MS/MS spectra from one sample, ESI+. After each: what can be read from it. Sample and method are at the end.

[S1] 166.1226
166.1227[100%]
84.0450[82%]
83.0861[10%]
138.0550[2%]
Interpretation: Composition C10H16NO+; not identified further. Confidence 0.98. Elutes at 869 s.

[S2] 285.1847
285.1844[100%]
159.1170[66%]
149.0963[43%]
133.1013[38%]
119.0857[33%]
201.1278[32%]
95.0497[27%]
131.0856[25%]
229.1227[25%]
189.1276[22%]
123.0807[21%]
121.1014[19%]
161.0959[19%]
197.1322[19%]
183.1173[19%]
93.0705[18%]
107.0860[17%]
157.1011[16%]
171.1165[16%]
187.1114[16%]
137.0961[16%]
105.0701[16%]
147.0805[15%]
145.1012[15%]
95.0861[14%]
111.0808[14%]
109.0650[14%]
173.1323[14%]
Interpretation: Composition C19H25O2+; not identified further. Confidence 1.00. Elutes at 869 s.

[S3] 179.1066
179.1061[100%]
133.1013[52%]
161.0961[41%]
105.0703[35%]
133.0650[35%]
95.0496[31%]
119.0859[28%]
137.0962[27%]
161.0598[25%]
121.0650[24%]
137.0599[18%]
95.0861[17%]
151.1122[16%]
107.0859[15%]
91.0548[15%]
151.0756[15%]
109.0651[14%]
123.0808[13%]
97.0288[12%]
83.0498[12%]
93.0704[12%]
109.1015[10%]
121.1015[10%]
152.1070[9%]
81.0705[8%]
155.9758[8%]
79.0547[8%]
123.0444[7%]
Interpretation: Composition C11H15O2+; not identified further. Confidence 1.00. Elutes at 870 s.

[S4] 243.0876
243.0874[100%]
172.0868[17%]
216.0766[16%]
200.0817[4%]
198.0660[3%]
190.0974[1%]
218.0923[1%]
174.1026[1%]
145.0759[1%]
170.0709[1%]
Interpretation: lumichrome, C12H10N4O2, [M+H]+, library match (level 2). SMILES [nH]1c(=O)[nH]c2nc3cc(C)c(C)cc3nc2c1=O. (Organoheterocyclic compounds > Pteridines and derivatives). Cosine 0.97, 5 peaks. Elutes at 870 s.

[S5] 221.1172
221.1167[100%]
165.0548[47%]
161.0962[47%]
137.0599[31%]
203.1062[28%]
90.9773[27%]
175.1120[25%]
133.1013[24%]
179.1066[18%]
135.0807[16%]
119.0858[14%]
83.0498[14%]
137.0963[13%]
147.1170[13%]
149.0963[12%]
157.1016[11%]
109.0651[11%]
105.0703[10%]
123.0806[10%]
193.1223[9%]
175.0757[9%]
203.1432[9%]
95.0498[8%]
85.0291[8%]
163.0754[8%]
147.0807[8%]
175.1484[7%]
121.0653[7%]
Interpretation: Ion C13H17O3+, likely [M+H]+ of C13H16O3; structure open. Confidence 0.82. Elutes at 870 s.

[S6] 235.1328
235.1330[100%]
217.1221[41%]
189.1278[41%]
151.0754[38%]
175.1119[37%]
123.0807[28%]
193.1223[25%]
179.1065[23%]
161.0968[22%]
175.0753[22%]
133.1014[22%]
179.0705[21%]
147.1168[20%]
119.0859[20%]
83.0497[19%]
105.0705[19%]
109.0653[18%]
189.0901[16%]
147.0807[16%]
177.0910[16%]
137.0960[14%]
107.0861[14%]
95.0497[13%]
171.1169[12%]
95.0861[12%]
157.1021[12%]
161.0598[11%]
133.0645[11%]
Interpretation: Composition C14H19O3+; not identified further. Confidence 1.00. Elutes at 870 s.

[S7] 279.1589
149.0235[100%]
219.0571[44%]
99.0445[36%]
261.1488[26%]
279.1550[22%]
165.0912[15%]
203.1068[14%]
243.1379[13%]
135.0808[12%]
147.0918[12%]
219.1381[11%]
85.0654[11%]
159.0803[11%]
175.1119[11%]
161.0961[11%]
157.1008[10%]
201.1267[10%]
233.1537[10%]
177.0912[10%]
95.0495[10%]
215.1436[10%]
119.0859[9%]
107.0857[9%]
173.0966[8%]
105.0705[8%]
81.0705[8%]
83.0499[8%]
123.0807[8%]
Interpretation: Fragment formulas: 261.1488 C16H21O3+, 149.0235 C8H5O3+, 99.0445 C5H7O2+. Ion C16H23O4+, likely [M+H]+ of C16H22O4; structure open. Confidence 1.00. Elutes at 871 s.
Structure candidates for C16H22O4 [M+H]+, most likely first: Dibutyl phthalate, CCCCOC(=O)c1ccccc1C(=O)OCCCC, p=0.16; Truncateol F, C=C(C)C#CC1CC2OC(C(C)(C)O)CC23OC3C1O, p=0.07; C=C1C(=O)CC2C1CC(=O)C(C)=CCCC(C)(O)C2O, p=0.06; Diisobutyl phthalate, CC(C)COC(=O)c1ccccc1C(=O)OCC(C)C, p=0.05; none of these, p=0.66

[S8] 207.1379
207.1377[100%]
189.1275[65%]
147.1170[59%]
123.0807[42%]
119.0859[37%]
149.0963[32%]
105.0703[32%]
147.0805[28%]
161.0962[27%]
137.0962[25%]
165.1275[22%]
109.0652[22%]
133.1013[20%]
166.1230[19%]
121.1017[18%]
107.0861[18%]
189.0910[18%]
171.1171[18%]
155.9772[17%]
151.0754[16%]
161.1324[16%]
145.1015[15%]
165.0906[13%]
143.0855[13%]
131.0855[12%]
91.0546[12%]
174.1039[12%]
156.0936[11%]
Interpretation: Fragments: 189.1275 C13H17O+, 147.1170 C11H15+, 119.0859 C9H11+, 105.0703 C8H9+. Composition C13H19O2+; not identified further. Confidence 1.00. Elutes at 872 s.

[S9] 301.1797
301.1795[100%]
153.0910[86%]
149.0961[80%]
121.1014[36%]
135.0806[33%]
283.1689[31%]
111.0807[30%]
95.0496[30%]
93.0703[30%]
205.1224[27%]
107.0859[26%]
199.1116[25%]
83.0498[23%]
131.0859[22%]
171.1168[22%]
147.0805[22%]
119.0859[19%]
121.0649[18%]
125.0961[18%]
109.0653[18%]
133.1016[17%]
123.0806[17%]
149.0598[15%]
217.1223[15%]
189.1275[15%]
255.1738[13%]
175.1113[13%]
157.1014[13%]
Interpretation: Assigned ions: 283.1689 C19H23O2+, 205.1224 C13H17O2+, 153.0910 C9H13O2+, 111.0807 C7H11O+, 95.0496 C6H7O+, 93.0703 C7H9+. Composition C19H25O3+; not identified further. Confidence 1.00. Elutes at 873 s.

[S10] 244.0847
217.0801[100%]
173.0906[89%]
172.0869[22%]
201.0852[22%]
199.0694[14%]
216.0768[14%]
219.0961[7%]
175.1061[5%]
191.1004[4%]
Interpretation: Unassigned. Elutes at 873 s.

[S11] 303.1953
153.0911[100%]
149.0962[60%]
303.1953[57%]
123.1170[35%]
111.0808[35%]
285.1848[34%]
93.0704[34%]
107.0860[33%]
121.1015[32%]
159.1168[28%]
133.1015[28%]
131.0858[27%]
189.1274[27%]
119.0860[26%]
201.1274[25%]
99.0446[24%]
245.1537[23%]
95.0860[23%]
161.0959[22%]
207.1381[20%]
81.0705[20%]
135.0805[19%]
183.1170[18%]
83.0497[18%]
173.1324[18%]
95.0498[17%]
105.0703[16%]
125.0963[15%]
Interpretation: Composition C19H27O3+; not identified further. Confidence 1.00. Elutes at 874 s.

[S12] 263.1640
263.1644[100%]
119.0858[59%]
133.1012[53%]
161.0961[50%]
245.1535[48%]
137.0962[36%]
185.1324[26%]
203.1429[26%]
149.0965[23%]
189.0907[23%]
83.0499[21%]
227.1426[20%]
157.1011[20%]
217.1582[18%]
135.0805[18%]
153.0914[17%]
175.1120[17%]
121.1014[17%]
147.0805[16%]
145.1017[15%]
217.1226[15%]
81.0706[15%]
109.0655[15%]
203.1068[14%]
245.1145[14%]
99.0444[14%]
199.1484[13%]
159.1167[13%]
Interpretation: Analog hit: Walleminone | C=C1CC(O)C(O)C(C)C(=O)CC2C1CC2(C)C | [M+H-H2O]+ | delta +27.9949 | +CO. 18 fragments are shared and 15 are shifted. That gives C16H23O3+. The scaffold is a hypothesis. Elutes at 874 s.

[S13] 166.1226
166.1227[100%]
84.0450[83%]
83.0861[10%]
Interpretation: Composition C10H16NO+; not identified further. Confidence 0.98. Elutes at 875 s.

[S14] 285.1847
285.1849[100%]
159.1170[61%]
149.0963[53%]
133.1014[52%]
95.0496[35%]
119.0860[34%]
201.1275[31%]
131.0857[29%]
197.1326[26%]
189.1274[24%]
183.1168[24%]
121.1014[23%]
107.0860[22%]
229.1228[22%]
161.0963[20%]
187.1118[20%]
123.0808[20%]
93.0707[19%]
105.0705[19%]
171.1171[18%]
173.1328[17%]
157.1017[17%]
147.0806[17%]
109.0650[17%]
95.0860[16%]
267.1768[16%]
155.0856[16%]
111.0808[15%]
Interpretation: Composition C19H25O2+; not identified further. Confidence 1.00. Possibly an in-source product of S11. Elutes at 875 s.

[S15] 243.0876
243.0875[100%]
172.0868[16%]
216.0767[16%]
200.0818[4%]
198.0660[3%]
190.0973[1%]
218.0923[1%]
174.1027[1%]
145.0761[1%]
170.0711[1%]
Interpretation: lumichrome, C12H10N4O2, [M+H]+, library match (level 2). SMILES Cc1cc2nc3[nH]c(=O)[nH]c(=O)c3nc2cc1C. Belongs to Organoheterocyclic compounds > Pteridines and derivatives. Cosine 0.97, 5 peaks. Elutes at 876 s.

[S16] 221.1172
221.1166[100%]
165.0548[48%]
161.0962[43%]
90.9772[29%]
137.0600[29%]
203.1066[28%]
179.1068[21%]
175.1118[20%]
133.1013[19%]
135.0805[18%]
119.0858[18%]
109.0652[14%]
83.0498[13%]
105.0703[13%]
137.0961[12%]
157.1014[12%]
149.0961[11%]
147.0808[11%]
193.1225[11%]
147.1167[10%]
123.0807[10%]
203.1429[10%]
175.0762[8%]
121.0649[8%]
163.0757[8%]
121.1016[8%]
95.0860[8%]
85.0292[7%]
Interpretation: Composition C13H17O3+; not identified further. Confidence 1.00. Elutes at 876 s.

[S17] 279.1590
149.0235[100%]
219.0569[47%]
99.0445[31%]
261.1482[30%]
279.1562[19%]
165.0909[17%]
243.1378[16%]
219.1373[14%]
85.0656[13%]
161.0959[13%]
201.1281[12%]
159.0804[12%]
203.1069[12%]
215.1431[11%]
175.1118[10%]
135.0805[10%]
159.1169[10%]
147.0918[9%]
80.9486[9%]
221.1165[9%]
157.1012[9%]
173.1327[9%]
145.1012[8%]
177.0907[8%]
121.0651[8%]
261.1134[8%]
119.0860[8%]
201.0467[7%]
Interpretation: Main product ions: 261.1482 C16H21O3+, 165.0909 C10H13O2+, 149.0235 C8H5O3+, 99.0445 C5H7O2+. Ion C16H23O4+, likely [M+H]+ of C16H22O4; structure open. Confidence 0.92. Elutes at 876 s.
Structure candidates for C16H22O4 [M+H]+, most likely first: C=C1C(=O)CC2C1CC(=O)C(C)=CCCC(C)(O)C2O, p=0.06; Dibutyl phthalate, CCCCOC(=O)c1ccccc1C(=O)OCCCC, p=0.04; none of these, p=0.90

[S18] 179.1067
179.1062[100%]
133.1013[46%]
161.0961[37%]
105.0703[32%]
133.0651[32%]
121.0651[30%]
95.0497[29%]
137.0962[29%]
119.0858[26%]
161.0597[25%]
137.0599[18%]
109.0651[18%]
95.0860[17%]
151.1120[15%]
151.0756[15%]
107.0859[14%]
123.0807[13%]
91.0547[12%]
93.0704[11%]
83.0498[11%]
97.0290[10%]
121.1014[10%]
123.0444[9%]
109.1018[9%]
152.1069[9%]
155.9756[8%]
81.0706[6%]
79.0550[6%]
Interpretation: Composition C11H15O2+; not identified further. Confidence 1.00. Elutes at 877 s.

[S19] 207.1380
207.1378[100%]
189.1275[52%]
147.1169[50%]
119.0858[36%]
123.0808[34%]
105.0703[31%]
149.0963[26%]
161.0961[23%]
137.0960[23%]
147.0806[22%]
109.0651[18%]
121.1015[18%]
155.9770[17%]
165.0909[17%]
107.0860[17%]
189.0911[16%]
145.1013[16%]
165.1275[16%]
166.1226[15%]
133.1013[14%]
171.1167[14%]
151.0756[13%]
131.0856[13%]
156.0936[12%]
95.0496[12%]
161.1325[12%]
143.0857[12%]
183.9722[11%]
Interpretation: Composition C13H19O2+; not identified further. Confidence 1.00. Elutes at 878 s.

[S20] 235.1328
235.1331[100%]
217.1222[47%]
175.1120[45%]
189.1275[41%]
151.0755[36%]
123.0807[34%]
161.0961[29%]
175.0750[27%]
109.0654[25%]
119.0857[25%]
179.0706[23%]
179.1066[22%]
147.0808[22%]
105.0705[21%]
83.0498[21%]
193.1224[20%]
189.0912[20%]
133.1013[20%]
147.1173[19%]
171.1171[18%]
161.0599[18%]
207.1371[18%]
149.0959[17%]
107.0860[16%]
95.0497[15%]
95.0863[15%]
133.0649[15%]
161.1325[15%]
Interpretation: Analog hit: artemisinin | CC1CCC2C(C)C(=O)OC3OC4(C)CCC1C32OO4 | [M+H-2H2O]+ | delta -12.0000 | -C. (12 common, 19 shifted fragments) Ion formula C14H19O3+. Treat the relationship as a lead only. Elutes at 878 s.

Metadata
Study organism: Bacillariophyta
MS platform: Q Exactive
Preparation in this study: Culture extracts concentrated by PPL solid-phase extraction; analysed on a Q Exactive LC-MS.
Extract: PPL solid-phase extraction
Study: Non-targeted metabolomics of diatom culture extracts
Keywords: Diatom, Exometabolome, Environmental Metabolomics
